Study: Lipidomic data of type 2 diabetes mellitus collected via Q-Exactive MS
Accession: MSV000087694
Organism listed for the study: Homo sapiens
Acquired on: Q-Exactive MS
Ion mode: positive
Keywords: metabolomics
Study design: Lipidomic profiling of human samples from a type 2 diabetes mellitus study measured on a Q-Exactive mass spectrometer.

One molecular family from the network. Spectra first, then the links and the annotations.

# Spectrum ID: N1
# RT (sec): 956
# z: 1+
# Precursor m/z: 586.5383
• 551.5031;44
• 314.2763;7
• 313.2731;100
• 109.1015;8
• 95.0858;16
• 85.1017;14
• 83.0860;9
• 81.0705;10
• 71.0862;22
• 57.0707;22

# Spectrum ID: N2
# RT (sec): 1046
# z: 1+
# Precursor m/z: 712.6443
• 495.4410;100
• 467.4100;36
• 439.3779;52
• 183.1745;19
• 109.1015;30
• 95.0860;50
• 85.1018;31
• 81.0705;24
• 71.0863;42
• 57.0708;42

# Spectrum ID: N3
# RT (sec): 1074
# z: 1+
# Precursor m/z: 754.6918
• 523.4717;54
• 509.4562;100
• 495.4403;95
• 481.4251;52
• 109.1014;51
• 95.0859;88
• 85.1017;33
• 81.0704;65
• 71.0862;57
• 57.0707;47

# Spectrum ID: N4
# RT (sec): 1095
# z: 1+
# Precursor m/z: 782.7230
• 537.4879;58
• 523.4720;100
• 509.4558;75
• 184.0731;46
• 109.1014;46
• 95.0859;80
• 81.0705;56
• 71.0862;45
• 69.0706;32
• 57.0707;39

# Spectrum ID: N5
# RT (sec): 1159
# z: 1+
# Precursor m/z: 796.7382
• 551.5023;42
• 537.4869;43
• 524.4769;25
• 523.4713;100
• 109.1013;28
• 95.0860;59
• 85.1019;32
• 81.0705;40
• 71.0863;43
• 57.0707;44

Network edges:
N5 = N4 +CH2 (14.0152)
N5 = N1 +C14H26O (210.1998)
N4 = N3 +C2H4 (28.0311)
N4 = N2 +C5H10 (70.0786)

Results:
N5: Main product ions: 95.0860 C7H11+, 71.0863 C5H11+, 57.0707 C4H9+. Lipid: TG 46:0 (C49H94O6, [M+NH4]+).
N4: [M+NH4]+ of TG 45:0, C48H92O6 (rule-based lipid annotation).
N1: Level 3: DG 16:0_16:0 | C35H68O5 | [M+NH4]+.
N3: Fragments: 509.4562 C32H61O4+, 481.4251 C30H57O4+, 109.1014 C8H13+, 95.0859 C7H11+, 81.0704 C6H9+, 71.0862 C5H11+. triacylglycerol; TG 43:0; C46H88O6; [M+NH4]+. Sum composition; the individual chains are not resolved.
N2: triacylglycerol; TG 40:0; C43H82O6; [M+NH4]+.
